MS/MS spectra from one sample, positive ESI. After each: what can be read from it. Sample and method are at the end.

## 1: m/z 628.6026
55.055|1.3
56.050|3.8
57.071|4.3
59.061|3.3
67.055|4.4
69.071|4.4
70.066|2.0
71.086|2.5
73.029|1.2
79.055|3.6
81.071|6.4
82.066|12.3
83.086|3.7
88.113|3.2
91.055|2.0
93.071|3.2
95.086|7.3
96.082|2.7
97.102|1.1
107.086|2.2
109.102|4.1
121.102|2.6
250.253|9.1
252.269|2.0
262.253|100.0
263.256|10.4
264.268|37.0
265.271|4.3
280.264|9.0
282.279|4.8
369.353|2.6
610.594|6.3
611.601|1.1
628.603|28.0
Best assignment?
Assigned ions: 264.268 C18H34N+, 262.253 C18H32N+, 250.253 C17H32N+, 82.066 C5H8N+. ceramide; Cer 42:3;O2; C42H79NO3; [M+H-H2O]+. Only the total of carbons and double bonds is known. It comes off at 11.1 min.

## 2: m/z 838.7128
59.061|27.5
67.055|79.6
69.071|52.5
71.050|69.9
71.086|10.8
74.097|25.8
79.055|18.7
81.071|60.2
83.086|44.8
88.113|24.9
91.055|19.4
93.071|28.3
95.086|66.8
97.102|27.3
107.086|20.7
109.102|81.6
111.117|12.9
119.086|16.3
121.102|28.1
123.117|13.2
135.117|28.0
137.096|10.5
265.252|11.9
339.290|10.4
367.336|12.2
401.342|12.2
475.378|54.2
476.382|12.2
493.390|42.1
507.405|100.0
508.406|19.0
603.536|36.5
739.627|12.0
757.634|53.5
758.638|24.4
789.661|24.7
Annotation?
Fragments: 507.405 C31H55O5+, 109.102 C8H13+, 67.055 C5H7+. Ion formula C50H96NO8+; adduct and structure open. It comes off at 11.5 min.

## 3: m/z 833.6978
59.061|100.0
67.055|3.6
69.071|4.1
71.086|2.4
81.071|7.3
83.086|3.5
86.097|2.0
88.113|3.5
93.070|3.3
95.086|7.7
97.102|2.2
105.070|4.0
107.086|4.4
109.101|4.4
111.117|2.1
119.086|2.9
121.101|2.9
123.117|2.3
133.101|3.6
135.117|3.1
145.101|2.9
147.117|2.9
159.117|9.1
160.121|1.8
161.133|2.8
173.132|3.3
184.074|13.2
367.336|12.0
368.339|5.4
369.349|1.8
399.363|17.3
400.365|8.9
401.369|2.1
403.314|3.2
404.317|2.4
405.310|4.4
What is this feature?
Ion formula C50H93N2O7+; adduct and structure open. This ion alone may not settle the call. It comes off at 11.3 min.

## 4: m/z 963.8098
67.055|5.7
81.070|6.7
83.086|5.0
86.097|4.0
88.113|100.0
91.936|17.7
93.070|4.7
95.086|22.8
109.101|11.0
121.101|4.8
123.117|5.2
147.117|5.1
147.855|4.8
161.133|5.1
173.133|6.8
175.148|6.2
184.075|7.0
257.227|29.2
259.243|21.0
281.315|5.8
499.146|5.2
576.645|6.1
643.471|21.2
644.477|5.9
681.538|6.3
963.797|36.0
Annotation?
Ion formula C61H107N2O6+; adduct and structure open. This ion alone may not settle the call. It comes off at 12.7 min.

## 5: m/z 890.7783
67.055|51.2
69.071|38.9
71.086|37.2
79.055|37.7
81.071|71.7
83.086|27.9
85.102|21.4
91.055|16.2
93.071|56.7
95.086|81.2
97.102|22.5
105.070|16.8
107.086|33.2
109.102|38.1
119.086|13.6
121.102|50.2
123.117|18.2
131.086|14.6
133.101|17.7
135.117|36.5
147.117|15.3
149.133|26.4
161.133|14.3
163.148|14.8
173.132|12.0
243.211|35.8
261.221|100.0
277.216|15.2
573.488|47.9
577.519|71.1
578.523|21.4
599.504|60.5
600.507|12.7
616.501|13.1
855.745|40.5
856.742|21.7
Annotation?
Ion formula C55H104NO7+; adduct and structure open. It comes off at 11.9 min.

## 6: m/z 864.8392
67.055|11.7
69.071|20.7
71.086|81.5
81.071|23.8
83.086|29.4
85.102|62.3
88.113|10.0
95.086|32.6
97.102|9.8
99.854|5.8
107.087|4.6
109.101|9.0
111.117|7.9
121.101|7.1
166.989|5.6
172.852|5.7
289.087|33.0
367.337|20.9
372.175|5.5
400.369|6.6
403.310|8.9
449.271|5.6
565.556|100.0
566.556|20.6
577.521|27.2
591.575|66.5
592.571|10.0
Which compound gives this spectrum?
Main product ions: 591.575 C39H75O3+, 565.556 C37H73O3+, 85.102 C6H13+, 71.086 C5H11+. Ion formula C55H110NO5+; adduct and structure open. Class: Glycerolipids. It comes off at 13.9 min.

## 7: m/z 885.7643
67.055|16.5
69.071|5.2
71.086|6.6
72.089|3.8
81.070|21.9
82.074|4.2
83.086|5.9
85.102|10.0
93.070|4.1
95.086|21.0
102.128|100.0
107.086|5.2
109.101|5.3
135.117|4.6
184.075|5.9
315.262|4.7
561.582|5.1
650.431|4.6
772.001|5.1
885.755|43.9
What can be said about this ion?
Ion formula C55H101N2O6+; adduct and structure open. This ion alone may not settle the call. It comes off at 12.5 min.

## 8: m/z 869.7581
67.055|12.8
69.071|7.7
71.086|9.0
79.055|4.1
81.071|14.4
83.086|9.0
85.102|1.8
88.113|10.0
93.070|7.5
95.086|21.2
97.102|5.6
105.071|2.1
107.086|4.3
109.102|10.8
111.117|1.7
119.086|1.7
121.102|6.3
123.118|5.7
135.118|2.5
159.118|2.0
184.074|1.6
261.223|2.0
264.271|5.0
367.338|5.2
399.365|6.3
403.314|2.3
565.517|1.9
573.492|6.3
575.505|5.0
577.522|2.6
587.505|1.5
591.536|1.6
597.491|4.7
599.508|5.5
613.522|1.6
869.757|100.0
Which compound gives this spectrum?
Tentative composition C54H102NaO6+. It comes off at 13.4 min.

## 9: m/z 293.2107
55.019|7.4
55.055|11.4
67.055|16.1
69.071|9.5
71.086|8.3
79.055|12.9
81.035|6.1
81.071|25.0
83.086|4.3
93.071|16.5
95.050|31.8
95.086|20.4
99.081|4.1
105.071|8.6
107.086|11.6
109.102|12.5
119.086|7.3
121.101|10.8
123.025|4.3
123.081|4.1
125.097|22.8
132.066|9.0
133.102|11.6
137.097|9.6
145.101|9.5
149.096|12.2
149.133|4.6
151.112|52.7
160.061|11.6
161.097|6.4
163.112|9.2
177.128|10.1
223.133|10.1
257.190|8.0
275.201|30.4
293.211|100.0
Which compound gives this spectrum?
Peaks explained: 275.201 C18H27O2+, 151.112 C10H15O+, 95.050 C6H7O+. Ion formula C18H29O3+; adduct and structure open. It comes off at 11.5 min.

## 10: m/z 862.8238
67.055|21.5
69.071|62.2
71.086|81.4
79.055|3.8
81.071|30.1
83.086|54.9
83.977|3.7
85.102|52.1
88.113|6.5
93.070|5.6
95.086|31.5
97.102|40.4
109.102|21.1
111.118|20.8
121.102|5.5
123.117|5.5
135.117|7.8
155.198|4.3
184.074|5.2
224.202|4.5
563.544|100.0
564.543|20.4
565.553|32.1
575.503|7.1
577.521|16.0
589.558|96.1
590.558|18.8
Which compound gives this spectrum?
Peaks explained: 589.558 C39H73O3+, 563.544 C37H71O3+, 71.086 C5H11+. Ion formula C55H108NO5+; adduct and structure open. Class: Glycerolipids. It comes off at 13.6 min.

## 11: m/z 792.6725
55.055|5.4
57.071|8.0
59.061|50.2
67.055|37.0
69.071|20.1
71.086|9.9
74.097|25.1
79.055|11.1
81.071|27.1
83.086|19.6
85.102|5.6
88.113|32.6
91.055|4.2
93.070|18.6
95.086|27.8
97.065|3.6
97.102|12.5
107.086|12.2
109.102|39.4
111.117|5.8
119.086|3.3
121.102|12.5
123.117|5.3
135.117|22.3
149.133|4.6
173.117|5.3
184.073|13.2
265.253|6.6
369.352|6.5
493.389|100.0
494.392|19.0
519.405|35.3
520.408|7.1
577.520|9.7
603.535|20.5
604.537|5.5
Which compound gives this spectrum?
Assigned ions: 493.389 C30H53O5+, 109.102 C8H13+, 67.055 C5H7+. Ion formula C48H90NO7+; adduct and structure open. Class: Glycerolipids. It comes off at 11.2 min.

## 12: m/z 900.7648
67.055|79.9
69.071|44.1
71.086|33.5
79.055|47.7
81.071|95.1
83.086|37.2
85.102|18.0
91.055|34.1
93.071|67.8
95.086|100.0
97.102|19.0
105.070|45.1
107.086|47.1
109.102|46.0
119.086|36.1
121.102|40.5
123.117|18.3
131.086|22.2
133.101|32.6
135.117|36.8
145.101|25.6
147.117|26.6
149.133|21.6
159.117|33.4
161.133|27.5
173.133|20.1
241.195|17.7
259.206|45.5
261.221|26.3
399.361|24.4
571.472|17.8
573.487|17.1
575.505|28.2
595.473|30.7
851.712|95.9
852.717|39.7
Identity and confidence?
Main product ions: 851.712 C55H95O6+, 95.086 C7H11+, 81.071 C6H9+. Ion formula C56H102NO7+; adduct and structure open. It comes off at 12.1 min.

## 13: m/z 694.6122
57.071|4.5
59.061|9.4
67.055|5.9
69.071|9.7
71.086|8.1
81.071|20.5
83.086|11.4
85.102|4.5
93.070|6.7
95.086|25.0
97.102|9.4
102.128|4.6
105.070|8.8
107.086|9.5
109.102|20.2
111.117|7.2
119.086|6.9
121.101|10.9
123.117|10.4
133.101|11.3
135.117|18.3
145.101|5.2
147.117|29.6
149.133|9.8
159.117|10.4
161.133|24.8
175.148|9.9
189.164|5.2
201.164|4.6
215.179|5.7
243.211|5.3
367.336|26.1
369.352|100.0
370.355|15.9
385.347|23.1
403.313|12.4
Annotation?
Peaks explained: 369.352 C27H45+, 367.336 C27H43+, 147.117 C11H15+, 95.086 C7H11+. Ion C46H80NO3+, likely [M+NH4]+ of C46H76O3; structure open. Class: Steroids and steroid derivatives. It comes off at 12.3 min.

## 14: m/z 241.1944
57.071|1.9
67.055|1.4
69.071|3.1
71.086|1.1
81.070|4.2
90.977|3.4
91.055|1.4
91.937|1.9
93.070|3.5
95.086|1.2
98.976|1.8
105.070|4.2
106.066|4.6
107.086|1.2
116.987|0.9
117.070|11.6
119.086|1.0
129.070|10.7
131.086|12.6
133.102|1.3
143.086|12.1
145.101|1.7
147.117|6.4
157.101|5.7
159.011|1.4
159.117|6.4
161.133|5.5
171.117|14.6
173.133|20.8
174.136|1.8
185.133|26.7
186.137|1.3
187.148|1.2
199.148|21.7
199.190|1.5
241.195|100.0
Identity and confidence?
Fragments: 199.148 C15H19+, 185.133 C14H17+, 173.133 C13H17+, 171.117 C13H15+, 143.086 C11H11+, 131.086 C10H11+. Ion formula C18H25+; adduct and structure open. It comes off at 11.8 min.

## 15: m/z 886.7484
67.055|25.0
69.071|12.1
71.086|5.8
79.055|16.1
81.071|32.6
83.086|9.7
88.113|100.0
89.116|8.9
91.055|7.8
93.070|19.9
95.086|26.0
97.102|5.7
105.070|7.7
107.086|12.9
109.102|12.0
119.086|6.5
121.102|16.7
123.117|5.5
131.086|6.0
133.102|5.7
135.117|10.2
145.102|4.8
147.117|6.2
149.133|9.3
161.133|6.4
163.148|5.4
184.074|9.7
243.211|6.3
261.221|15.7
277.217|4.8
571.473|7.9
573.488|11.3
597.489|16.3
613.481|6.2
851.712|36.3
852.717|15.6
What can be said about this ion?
Main product ions: 851.712 C55H95O6+, 81.071 C6H9+. Ion formula C55H100NO7+; adduct and structure open. It comes off at 11.4 min.

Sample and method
Organism or sample type: Homo sapiens
Preparation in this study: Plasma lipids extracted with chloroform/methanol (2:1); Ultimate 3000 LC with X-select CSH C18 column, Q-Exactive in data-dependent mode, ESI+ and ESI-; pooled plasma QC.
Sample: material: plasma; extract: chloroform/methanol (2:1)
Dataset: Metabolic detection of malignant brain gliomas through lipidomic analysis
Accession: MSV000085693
